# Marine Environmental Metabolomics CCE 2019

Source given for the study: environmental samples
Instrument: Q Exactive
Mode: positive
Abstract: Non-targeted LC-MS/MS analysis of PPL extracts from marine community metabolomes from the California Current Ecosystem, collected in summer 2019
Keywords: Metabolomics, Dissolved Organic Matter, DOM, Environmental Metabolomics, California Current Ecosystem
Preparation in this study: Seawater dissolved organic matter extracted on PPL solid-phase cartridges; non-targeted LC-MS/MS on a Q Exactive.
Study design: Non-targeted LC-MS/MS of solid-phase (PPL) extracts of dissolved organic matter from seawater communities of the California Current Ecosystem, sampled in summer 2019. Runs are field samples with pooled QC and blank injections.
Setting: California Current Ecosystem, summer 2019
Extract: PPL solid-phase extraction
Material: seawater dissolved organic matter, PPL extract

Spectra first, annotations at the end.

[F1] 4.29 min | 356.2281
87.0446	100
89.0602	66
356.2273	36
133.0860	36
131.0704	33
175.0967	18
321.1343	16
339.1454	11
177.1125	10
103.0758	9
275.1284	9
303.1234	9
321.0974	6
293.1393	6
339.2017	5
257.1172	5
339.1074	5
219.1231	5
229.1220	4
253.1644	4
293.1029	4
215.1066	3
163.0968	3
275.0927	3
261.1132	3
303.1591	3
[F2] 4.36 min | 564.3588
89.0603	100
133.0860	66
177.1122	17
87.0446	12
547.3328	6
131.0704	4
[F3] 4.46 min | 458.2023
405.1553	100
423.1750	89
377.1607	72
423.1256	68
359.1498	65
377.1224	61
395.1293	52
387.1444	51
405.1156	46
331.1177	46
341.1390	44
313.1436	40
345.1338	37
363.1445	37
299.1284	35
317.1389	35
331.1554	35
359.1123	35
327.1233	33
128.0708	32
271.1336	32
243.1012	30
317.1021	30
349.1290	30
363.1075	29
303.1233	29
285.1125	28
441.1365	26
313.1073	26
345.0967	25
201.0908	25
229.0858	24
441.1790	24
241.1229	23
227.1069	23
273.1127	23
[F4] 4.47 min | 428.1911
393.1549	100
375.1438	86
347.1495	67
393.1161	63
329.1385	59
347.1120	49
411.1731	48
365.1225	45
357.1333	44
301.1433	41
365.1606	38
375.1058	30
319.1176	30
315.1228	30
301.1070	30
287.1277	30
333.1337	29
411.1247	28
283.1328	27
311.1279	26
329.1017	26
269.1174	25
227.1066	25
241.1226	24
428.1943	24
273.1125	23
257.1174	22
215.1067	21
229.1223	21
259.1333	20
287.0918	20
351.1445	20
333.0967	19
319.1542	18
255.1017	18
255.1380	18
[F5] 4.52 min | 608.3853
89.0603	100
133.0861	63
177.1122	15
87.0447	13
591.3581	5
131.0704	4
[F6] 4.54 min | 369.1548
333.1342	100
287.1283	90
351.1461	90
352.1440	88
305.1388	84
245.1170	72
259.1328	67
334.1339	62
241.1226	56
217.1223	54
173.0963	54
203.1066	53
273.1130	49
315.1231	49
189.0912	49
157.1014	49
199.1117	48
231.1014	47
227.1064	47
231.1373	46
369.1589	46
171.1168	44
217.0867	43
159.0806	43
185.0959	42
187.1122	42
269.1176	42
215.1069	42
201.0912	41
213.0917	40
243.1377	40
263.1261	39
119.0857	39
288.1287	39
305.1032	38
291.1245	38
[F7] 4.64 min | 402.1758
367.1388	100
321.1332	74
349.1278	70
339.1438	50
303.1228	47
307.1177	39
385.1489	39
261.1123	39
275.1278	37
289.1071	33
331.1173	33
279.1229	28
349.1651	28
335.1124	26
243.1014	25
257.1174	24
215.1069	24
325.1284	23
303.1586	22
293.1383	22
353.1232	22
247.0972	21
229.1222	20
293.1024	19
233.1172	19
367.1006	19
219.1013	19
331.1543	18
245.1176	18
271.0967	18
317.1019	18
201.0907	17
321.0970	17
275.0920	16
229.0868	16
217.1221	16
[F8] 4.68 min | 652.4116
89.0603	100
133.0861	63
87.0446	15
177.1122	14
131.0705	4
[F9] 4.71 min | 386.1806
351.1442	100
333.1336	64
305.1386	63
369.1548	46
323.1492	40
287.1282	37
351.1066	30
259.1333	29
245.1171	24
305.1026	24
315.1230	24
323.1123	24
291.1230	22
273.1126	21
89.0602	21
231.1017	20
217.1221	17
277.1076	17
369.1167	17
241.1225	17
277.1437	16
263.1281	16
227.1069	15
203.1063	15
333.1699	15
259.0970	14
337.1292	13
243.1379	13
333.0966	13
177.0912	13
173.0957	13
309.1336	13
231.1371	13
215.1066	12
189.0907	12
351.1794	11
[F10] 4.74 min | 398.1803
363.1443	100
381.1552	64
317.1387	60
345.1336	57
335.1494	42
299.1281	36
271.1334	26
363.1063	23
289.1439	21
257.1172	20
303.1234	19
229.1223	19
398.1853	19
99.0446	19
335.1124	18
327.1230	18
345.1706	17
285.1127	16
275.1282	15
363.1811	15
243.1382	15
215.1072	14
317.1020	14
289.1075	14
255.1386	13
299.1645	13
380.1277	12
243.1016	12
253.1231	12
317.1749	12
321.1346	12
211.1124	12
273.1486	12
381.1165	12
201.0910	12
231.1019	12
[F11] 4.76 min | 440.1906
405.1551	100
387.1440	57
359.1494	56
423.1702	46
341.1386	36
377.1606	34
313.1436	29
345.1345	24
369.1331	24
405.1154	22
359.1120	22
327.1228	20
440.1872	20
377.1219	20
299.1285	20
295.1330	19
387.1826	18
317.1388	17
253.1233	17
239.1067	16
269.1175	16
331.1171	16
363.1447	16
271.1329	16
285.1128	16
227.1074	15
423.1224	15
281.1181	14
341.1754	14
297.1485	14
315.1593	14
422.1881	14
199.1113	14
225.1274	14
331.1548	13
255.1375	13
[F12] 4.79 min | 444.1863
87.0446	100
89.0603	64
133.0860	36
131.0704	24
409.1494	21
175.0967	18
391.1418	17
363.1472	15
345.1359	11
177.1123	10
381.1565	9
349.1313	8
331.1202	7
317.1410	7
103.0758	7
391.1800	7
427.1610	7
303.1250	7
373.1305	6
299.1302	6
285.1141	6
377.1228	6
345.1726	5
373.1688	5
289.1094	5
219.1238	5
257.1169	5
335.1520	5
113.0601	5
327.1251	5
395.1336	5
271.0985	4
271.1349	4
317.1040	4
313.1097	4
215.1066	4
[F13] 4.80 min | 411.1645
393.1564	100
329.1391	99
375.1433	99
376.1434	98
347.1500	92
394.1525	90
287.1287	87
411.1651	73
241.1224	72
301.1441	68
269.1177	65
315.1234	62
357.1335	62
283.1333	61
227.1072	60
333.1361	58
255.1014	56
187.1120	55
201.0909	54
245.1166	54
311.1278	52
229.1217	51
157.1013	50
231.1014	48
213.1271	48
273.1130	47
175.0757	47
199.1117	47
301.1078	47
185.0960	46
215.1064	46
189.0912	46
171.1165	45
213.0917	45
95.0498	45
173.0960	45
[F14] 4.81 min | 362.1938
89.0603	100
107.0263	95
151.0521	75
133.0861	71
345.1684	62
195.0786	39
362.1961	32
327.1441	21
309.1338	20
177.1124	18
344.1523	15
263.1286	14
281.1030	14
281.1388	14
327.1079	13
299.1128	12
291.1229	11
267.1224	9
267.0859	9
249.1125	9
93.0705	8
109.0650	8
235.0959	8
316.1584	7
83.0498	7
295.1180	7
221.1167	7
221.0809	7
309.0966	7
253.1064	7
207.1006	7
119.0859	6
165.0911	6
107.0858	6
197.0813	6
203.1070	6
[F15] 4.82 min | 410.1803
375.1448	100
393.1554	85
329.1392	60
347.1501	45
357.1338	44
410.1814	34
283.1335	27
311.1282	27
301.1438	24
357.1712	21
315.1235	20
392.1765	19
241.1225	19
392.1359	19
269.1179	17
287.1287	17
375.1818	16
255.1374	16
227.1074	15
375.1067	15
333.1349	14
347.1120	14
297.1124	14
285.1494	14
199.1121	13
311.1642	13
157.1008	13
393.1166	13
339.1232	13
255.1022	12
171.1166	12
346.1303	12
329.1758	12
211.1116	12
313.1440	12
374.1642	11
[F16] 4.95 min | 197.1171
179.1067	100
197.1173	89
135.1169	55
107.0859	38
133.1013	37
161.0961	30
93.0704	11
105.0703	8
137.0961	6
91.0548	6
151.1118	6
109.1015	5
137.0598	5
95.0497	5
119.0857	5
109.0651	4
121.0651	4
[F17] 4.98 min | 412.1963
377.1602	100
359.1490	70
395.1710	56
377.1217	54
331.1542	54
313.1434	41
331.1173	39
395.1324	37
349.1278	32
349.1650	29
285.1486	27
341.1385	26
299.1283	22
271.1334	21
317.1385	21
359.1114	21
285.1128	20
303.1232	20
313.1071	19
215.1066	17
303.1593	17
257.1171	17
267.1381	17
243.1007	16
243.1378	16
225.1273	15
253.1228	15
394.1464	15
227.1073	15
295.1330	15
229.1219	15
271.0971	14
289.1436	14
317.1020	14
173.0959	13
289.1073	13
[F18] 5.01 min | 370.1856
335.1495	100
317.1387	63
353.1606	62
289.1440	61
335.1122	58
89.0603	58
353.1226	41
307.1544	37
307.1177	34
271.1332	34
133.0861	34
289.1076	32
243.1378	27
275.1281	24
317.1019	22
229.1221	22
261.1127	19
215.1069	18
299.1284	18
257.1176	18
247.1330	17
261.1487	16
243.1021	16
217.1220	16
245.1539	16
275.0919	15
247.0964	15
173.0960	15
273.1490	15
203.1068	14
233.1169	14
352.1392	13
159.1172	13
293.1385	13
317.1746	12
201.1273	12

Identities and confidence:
F1 (356.2281): Ion C15H34NO8+, likely [M+NH4]+ of C15H30O8; structure open.
Peaks: 356.2273 = C15H34NO8+ (precursor); 339.2017 = C15H31O8+ (loss of NH3); 177.1125 = C8H17O4+ (loss of C7H17NO4); 175.0967 = C8H15O4+ (loss of C7H19NO4); 133.0860 = C6H13O3+; 131.0704 = C6H11O3+; 103.0758 = C5H11O2+; 89.0602 = C4H9O2+; 87.0446 = C4H7O2+
F2 (564.3588): [M+NH4]+ of dodecaethylene glycol (C24H50O13); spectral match. OCCOCCOCCOCCOCCOCCOCCOCCOCCOCCOCCOCCO. Compound class: Organooxygen compounds.
Peaks: 547.3328 = C24H51O13+ (loss of NH3); 177.1122 = C8H17O4+ (piece *CCOCCOCCOCCO); 133.0860 = C6H13O3+ (piece *CCOCCOCCO); 131.0704 = C6H11O3+; 89.0603 = C4H9O2+ (piece *CCOCCO); 87.0446 = C4H7O2+
F3 (458.2023): Composition C21H32NO10+; not identified further.
Peaks: 405.1553 = C21H25O8+ (loss of 2 H2O + NH3); 387.1444 = C21H23O7+ (loss of H9NO3); 377.1607 = C20H25O7+ (loss of CH7NO3); 363.1445 = C19H23O7+ (loss of C2H9NO3); 363.1075 = C18H19O8+ (loss of C3H13NO2); 359.1498 = C20H23O6+ (loss of CH9NO4); 349.1290 = C18H21O7+ (loss of C3H11NO3); 345.1338 = C19H21O6+ (loss of C2H11NO4); 341.1390 = C20H21O5+ (loss of CH11NO5); 331.1554 = C19H23O5+ (loss of C2H9NO5); 331.1177 = C18H19O6+ (loss of C3H13NO4); 327.1233 = C19H19O5+ (loss of C2H13NO5); 317.1389 = C18H21O5+ (loss of C3H11NO5); 313.1436 = C19H21O4+ (loss of C2H11NO6); 313.1073 = C18H17O5+ (loss of C3H15NO5); 299.1284 = C18H19O4+ (loss of C3H13NO6); 241.1229 = C16H17O2+; 229.0858 = C14H13O3+; 227.1069 = C15H15O2+; 201.0908 = C13H13O2+
F4 (428.1911): Ion C20H30NO9+, likely [M+NH4]+ of C20H26O9; structure open.
Peaks: 428.1943 = C20H30NO9+ (precursor); 393.1549 = C20H25O8+ (loss of H2O + NH3); 375.1438 = C20H23O7+ (loss of 2 H2O + NH3); 365.1606 = C19H25O7+ (loss of CH5NO2); 357.1333 = C20H21O6+ (loss of H9NO3); 351.1445 = C18H23O7+ (loss of C2H7NO2); 347.1495 = C19H23O6+ (loss of CH7NO3); 333.1337 = C18H21O6+ (loss of C2H9NO3); 329.1385 = C19H21O5+ (loss of CH9NO4); 319.1542 = C18H23O5+ (loss of C2H7NO4); 319.1176 = C17H19O6+ (loss of C3H11NO3); 315.1228 = C18H19O5+ (loss of C2H11NO4); 311.1279 = C19H19O4+ (loss of CH11NO5); 269.1174 = C17H17O3+ (loss of C3H13NO6); 259.1333 = C16H19O3+ (loss of C4H11NO6); 255.1380 = C17H19O2+ (loss of C3H11NO7); 229.1223 = C15H17O2+ (loss of C5H13NO7); 227.1066 = C15H15O2+; 215.1067 = C14H15O2+
F5 (608.3853): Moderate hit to HO-PEG13-OH, OCCOCCOCCOCCOCCOCCOCCOCCOCCOCCOCCOCCOCCO; C26H54O14 as [M+NH4]+. The formula is firmer than the structure.
Peaks: 177.1122 = C8H17O4+; 133.0861 = C6H13O3+; 89.0603 = C4H9O2+; 87.0447 = C4H7O2+
F6 (369.1548): Best ion formula, uncertain: C18H25O8+.
Peaks: 369.1589 = C18H25O8+ (precursor); 351.1461 = C18H23O7+ (loss of H2O); 333.1342 = C18H21O6+ (loss of 2 H2O); 315.1231 = C18H19O5+ (loss of 3 H2O); 305.1388 = C17H21O5+ (loss of CH2O2 + H2O); 305.1032 = C16H17O6+ (loss of C2H8O2); 291.1245 = C16H19O5+ (loss of C2H6O3); 287.1283 = C17H19O4+ (loss of CH6O4); 273.1130 = C16H17O4+ (loss of C2H8O4); 269.1176 = C17H17O3+ (loss of CH8O5); 259.1328 = C16H19O3+ (loss of C2H6O5); 241.1226 = C16H17O2+ (loss of C2H8O6); 231.1014 = C14H15O3+ (loss of C4H10O5); 217.1223 = C14H17O2+ (loss of C4H8O6); 217.0867 = C13H13O3+ (loss of C5H12O5); 215.1069 = C14H15O2+ (loss of C4H10O6); 203.1066 = C13H15O2+ (loss of C5H10O6); 201.0912 = C13H13O2+ (loss of C5H12O6); 199.1117 = C14H15O+ (loss of C4H10O7); 189.0912 = C12H13O2+ (loss of C6H12O6); 187.1122 = C13H15O+ (loss of C5H10O7); 185.0959 = C13H13O+ (loss of C5H12O7); 171.1168 = C13H15+ (loss of C5H10O8); 159.0806 = C11H11O+; 157.1014 = C12H13+; 119.0857 = C9H11+
F7 (402.1758): Ion C18H28NO9+, likely [M+NH4]+ of C18H24O9; structure open.
Peaks: 367.1388 = C18H23O8+ (loss of H2O + NH3); 353.1232 = C17H21O8+ (loss of CH7NO); 339.1438 = C17H23O7+ (loss of CH5NO2); 325.1284 = C16H21O7+ (loss of C2H7NO2); 321.1332 = C17H21O6+ (loss of CH7NO3); 321.0970 = C16H17O7+ (loss of C2H11NO2); 307.1177 = C16H19O6+ (loss of C2H9NO3); 303.1228 = C17H19O5+ (loss of CH9NO4); 293.1024 = C15H17O6+ (loss of C3H11NO3); 289.1071 = C16H17O5+ (loss of C2H11NO4); 279.1229 = C15H19O5+ (loss of C3H9NO4); 275.1278 = C16H19O4+ (loss of C2H9NO5); 275.0920 = C15H15O5+ (loss of C3H13NO4); 271.0967 = C16H15O4+ (loss of C2H13NO5); 261.1123 = C15H17O4+ (loss of C3H11NO5); 257.1174 = C16H17O3+ (loss of C2H11NO6); 245.1176 = C15H17O3+ (loss of C3H11NO6); 243.1014 = C15H15O3+ (loss of C3H13NO6); 233.1172 = C14H17O3+ (loss of C4H11NO6); 229.1222 = C15H17O2+ (loss of C3H11NO7); 219.1013 = C13H15O3+ (loss of C5H13NO6); 217.1221 = C14H17O2+ (loss of C4H11NO7); 215.1069 = C14H15O2+ (loss of C4H13NO7); 201.0907 = C13H13O2+
F8 (652.4116): Formula C28H58O15, ion [M+NH4]+. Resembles HO-PEG14-OH (OCCOCCOCCOCCOCCOCCOCCOCCOCCOCCOCCOCCOCCOCCO) but not peak for peak; possibly an isomer.
Peaks: 177.1122 = C8H17O4+; 133.0861 = C6H13O3+; 131.0705 = C6H11O3+; 89.0603 = C4H9O2+; 87.0446 = C4H7O2+
F9 (386.1806): Ion C18H28NO8+, likely [M+NH4]+ of C18H24O8; structure open.
Peaks: 369.1548 = C18H25O8+ (loss of NH3); 351.1442 = C18H23O7+ (loss of H2O + NH3); 337.1292 = C17H21O7+ (loss of CH7NO); 333.1336 = C18H21O6+ (loss of 2 H2O + NH3); 323.1492 = C17H23O6+ (loss of CH5NO2); 315.1230 = C18H19O5+ (loss of H9NO3); 309.1336 = C16H21O6+ (loss of C2H7NO2); 305.1386 = C17H21O5+ (loss of CH7NO3); 305.1026 = C16H17O6+ (loss of C2H11NO2); 291.1230 = C16H19O5+ (loss of C2H9NO3); 287.1282 = C17H19O4+ (loss of CH9NO4); 277.1437 = C16H21O4+ (loss of C2H7NO4); 277.1076 = C15H17O5+ (loss of C3H11NO3); 273.1126 = C16H17O4+ (loss of C2H11NO4); 263.1281 = C15H19O4+ (loss of C3H9NO4); 259.1333 = C16H19O3+ (loss of C2H9NO5); 259.0970 = C15H15O4+ (loss of C3H13NO4); 245.1171 = C15H17O3+ (loss of C3H11NO5); 243.1379 = C16H19O2+ (loss of C2H9NO6); 241.1225 = C16H17O2+ (loss of C2H11NO6); 227.1069 = C15H15O2+ (loss of C3H13NO6); 217.1221 = C14H17O2+ (loss of C4H11NO6); 189.0907 = C12H13O2+ (loss of C6H15NO6); 177.0912 = C11H13O2+; 89.0602 = C4H9O2+
F10 (398.1803): Ion C19H28NO8+, likely [M+NH4]+ of C19H24O8; structure open.
Peaks: 398.1853 = C19H28NO8+ (precursor); 381.1552 = C19H25O8+ (loss of NH3); 363.1443 = C19H23O7+ (loss of H2O + NH3); 345.1336 = C19H21O6+ (loss of 2 H2O + NH3); 335.1494 = C18H23O6+ (loss of CH5NO2); 327.1230 = C19H19O5+ (loss of H9NO3); 321.1346 = C17H21O6+ (loss of C2H7NO2); 317.1387 = C18H21O5+ (loss of CH7NO3); 317.1020 = C17H17O6+ (loss of C2H11NO2); 303.1234 = C17H19O5+ (loss of C2H9NO3); 299.1281 = C18H19O4+ (loss of CH9NO4); 289.1439 = C17H21O4+ (loss of C2H7NO4); 289.1075 = C16H17O5+ (loss of C3H11NO3); 285.1127 = C17H17O4+ (loss of C2H11NO4); 275.1282 = C16H19O4+ (loss of C3H9NO4); 273.1486 = C17H21O3+ (loss of C2H7NO5); 271.1334 = C17H19O3+ (loss of C2H9NO5); 257.1172 = C16H17O3+ (loss of C3H11NO5); 255.1386 = C17H19O2+ (loss of C2H9NO6); 253.1231 = C17H17O2+ (loss of C2H11NO6); 243.1382 = C16H19O2+ (loss of C3H9NO6); 231.1019 = C14H15O3+ (loss of C5H13NO5); 229.1223 = C15H17O2+ (loss of C4H11NO6); 215.1072 = C14H15O2+ (loss of C5H13NO6); 211.1124 = C15H15O+ (loss of C4H13NO7); 201.0910 = C13H13O2+ (loss of C6H15NO6); 99.0446 = C5H7O2+
F11 (440.1906): Ion C21H30NO9+, likely [M+NH4]+ of C21H26O9; structure open.
Peaks: 405.1551 = C21H25O8+ (loss of H2O + NH3); 387.1440 = C21H23O7+ (loss of 2 H2O + NH3); 377.1606 = C20H25O7+ (loss of CH5NO2); 363.1447 = C19H23O7+ (loss of C2H7NO2); 359.1494 = C20H23O6+ (loss of CH7NO3); 345.1345 = C19H21O6+ (loss of C2H9NO3); 341.1386 = C20H21O5+ (loss of CH9NO4); 331.1548 = C19H23O5+ (loss of C2H7NO4); 327.1228 = C19H19O5+ (loss of C2H11NO4); 317.1388 = C18H21O5+ (loss of C3H9NO4); 315.1593 = C19H23O4+ (loss of C2H7NO5); 313.1436 = C19H21O4+ (loss of C2H9NO5); 299.1285 = C18H19O4+ (loss of C3H11NO5); 297.1485 = C19H21O3+ (loss of C2H9NO6); 295.1330 = C19H19O3+ (loss of C2H11NO6); 281.1181 = C18H17O3+ (loss of C3H13NO6); 271.1329 = C17H19O3+ (loss of C4H11NO6); 239.1067 = C16H15O2+; 227.1074 = C15H15O2+; 225.1274 = C16H17O+
F12 (444.1863): Ion C20H30NO10+, likely [M+NH4]+ of C20H26O10; structure open.
Peaks: 427.1610 = C20H27O10+ (loss of NH3); 409.1494 = C20H25O9+ (loss of H2O + NH3); 395.1336 = C19H23O9+ (loss of CH7NO); 381.1565 = C19H25O8+ (loss of CH5NO2); 373.1305 = C20H21O7+ (loss of H9NO3); 317.1040 = C17H17O6+ (loss of C3H13NO4); 219.1238 = C10H19O5+; 215.1066 = C14H15O2+; 177.1123 = C8H17O4+; 175.0967 = C8H15O4+; 133.0860 = C6H13O3+; 131.0704 = C6H11O3+; 113.0601 = C6H9O2+; 103.0758 = C5H11O2+; 89.0603 = C4H9O2+; 87.0446 = C4H7O2+
F13 (411.1645): Ion C20H27O9+, likely [M+H]+ of C20H26O9; structure open.
Peaks: 411.1651 = C20H27O9+ (precursor); 393.1564 = C20H25O8+ (loss of H2O); 357.1335 = C20H21O6+ (loss of 3 H2O); 347.1500 = C19H23O6+ (loss of CH2O2 + H2O); 329.1391 = C19H21O5+ (loss of CH6O4); 315.1234 = C18H19O5+ (loss of C2H8O4); 311.1278 = C19H19O4+ (loss of CH8O5); 301.1441 = C18H21O4+ (loss of C2H6O5); 301.1078 = C17H17O5+ (loss of C3H10O4); 287.1287 = C17H19O4+ (loss of C3H8O5); 283.1333 = C18H19O3+ (loss of C2H8O6); 273.1130 = C16H17O4+ (loss of C4H10O5); 269.1177 = C17H17O3+ (loss of C3H10O6); 241.1224 = C16H17O2+ (loss of C4H10O7); 231.1014 = C14H15O3+ (loss of C6H12O6); 227.1072 = C15H15O2+ (loss of C5H12O7); 215.1064 = C14H15O2+ (loss of C6H12O7); 213.0917 = C14H13O2+ (loss of C6H14O7); 201.0909 = C13H13O2+; 199.1117 = C14H15O+; 189.0912 = C12H13O2+; 187.1120 = C13H15O+; 185.0960 = C13H13O+; 175.0757 = C11H11O2+; 171.1165 = C13H15+; 157.1013 = C12H13+; 95.0498 = C6H7O+
F14 (362.1938): Ion C14H33ClNO7+, likely [M+NH4]+ of C14H29ClO7; structure open.
Chance of each structure for C14H29ClO7 [M+NH4]+: OCCOCCOCCOCCOCCOCCOCCCl (0.43); not listed (0.57)
Peaks: 362.1961 = C14H33ClNO7+ (precursor); 345.1684 = C14H30ClO7+ (loss of NH3); 195.0786 = C8H16ClO3+ (loss of C6H17NO4); 177.1124 = C8H17O4+ (loss of C6H16ClNO3); 165.0911 = C10H13O2+ (loss of C4H20ClNO5); 151.0521 = C6H12ClO2+; 133.0861 = C6H13O3+; 119.0859 = C9H11+; 109.0650 = C7H9O+; 107.0858 = C8H11+; 107.0263 = C4H8ClO+; 93.0705 = C7H9+; 89.0603 = C4H9O2+; 83.0498 = C5H7O+
F15 (410.1803): Ion C20H28NO8+, likely [M+NH4]+ of C20H24O8; structure open.
Peaks: 410.1814 = C20H28NO8+ (precursor); 393.1554 = C20H25O8+ (loss of NH3); 375.1448 = C20H23O7+ (loss of H2O + NH3); 357.1338 = C20H21O6+ (loss of 2 H2O + NH3); 347.1501 = C19H23O6+ (loss of CH5NO2); 346.1303 = C18H20NO6+ (loss of C2H8O2); 339.1232 = C20H19O5+ (loss of H9NO3); 333.1349 = C18H21O6+ (loss of C2H7NO2); 329.1392 = C19H21O5+ (loss of CH7NO3); 315.1235 = C18H19O5+ (loss of C2H9NO3); 313.1440 = C19H21O4+ (loss of CH7NO4); 311.1282 = C19H19O4+ (loss of CH9NO4); 301.1438 = C18H21O4+ (loss of C2H7NO4); 297.1124 = C18H17O4+ (loss of C2H11NO4); 287.1287 = C17H19O4+ (loss of C3H9NO4); 285.1494 = C18H21O3+ (loss of C2H7NO5); 283.1335 = C18H19O3+ (loss of C2H9NO5); 269.1179 = C17H17O3+ (loss of C3H11NO5); 241.1225 = C16H17O2+ (loss of C4H11NO6); 227.1074 = C15H15O2+ (loss of C5H13NO6); 211.1116 = C15H15O+ (loss of C5H13NO7); 199.1121 = C14H15O+; 171.1166 = C13H15+; 157.1008 = C12H13+
F16 (197.1171): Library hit: Loliolide; C11H16O3; [M+H]+; CC1(C)CC(O)CC2(C)OC(=O)C=C12. Compound class: Organoheterocyclic compounds > Benzofurans.
Peaks: 197.1173 = C11H17O3+ (precursor); 179.1067 = C11H15O2+ (loss of H2O); 161.0961 = C11H13O+ (loss of 2 H2O); 151.1118 = C10H15O+ (loss of CH2O2); 137.0961 = C9H13O+ (loss of C2H4O2); 137.0598 = C8H9O2+ (loss of C3H8O); 135.1169 = C10H15+ (loss of CH2O3); 133.1013 = C10H13+ (loss of CH2O2 + H2O); 121.0651 = C8H9O+ (loss of C3H8O2); 119.0857 = C9H11+ (loss of C2H6O3); 109.1015 = C8H13+ (loss of C3H4O3); 109.0651 = C7H9O+ (loss of C4H8O2); 107.0859 = C8H11+ (loss of C3H6O3); 105.0703 = C8H9+ (loss of C3H8O3); 95.0497 = C6H7O+ (loss of C5H10O2); 93.0704 = C7H9+ (loss of C4H8O3); 91.0548 = C7H7+ (loss of C4H10O3)
F17 (412.1963): Ion C20H30NO8+, likely [M+NH4]+ of C20H26O8; structure open.
Peaks: 395.1710 = C20H27O8+ (loss of NH3); 377.1602 = C20H25O7+ (loss of H2O + NH3); 359.1490 = C20H23O6+ (loss of 2 H2O + NH3); 349.1650 = C19H25O6+ (loss of CH5NO2); 341.1385 = C20H21O5+ (loss of H9NO3); 331.1542 = C19H23O5+ (loss of CH7NO3); 317.1385 = C18H21O5+ (loss of C2H9NO3); 317.1020 = C17H17O6+ (loss of C3H13NO2); 313.1434 = C19H21O4+ (loss of CH9NO4); 313.1071 = C18H17O5+ (loss of C2H13NO3); 303.1593 = C18H23O4+ (loss of C2H7NO4); 303.1232 = C17H19O5+ (loss of C3H11NO3); 299.1283 = C18H19O4+ (loss of C2H11NO4); 295.1330 = C19H19O3+ (loss of CH11NO5); 289.1436 = C17H21O4+ (loss of C3H9NO4); 285.1486 = C18H21O3+ (loss of C2H9NO5); 285.1128 = C17H17O4+ (loss of C3H13NO4); 271.1334 = C17H19O3+ (loss of C3H11NO5); 267.1381 = C18H19O2+ (loss of C2H11NO6); 253.1228 = C17H17O2+ (loss of C3H13NO6); 243.1378 = C16H19O2+ (loss of C4H11NO6); 225.1273 = C16H17O+ (loss of C4H13NO7); 215.1066 = C14H15O2+ (loss of C6H15NO6)
F18 (370.1856): Ion C18H28NO7+, likely [M+NH4]+ of C18H24O7; structure open.
Peaks: 353.1606 = C18H25O7+ (loss of NH3); 335.1495 = C18H23O6+ (loss of H2O + NH3); 317.1387 = C18H21O5+ (loss of 2 H2O + NH3); 307.1544 = C17H23O5+ (loss of CH5NO2); 307.1177 = C16H19O6+ (loss of C2H9NO); 299.1284 = C18H19O4+ (loss of H9NO3); 293.1385 = C16H21O5+ (loss of C2H7NO2); 289.1440 = C17H21O4+ (loss of CH7NO3); 289.1076 = C16H17O5+ (loss of C2H11NO2); 275.1281 = C16H19O4+ (loss of C2H9NO3); 275.0919 = C15H15O5+ (loss of C3H13NO2); 273.1490 = C17H21O3+ (loss of CH7NO4); 271.1332 = C17H19O3+ (loss of CH9NO4); 261.1487 = C16H21O3+ (loss of C2H7NO4); 261.1127 = C15H17O4+ (loss of C3H11NO3); 257.1176 = C16H17O3+ (loss of C2H11NO4); 247.1330 = C15H19O3+ (loss of C3H9NO4); 245.1539 = C16H21O2+ (loss of C2H7NO5); 243.1378 = C16H19O2+ (loss of C2H9NO5); 243.1021 = C15H15O3+ (loss of C3H13NO4); 203.1068 = C13H15O2+ (loss of C5H13NO5); 201.1273 = C14H17O+ (loss of C4H11NO6); 159.1172 = C12H15+; 133.0861 = C6H13O3+; 89.0603 = C4H9O2+
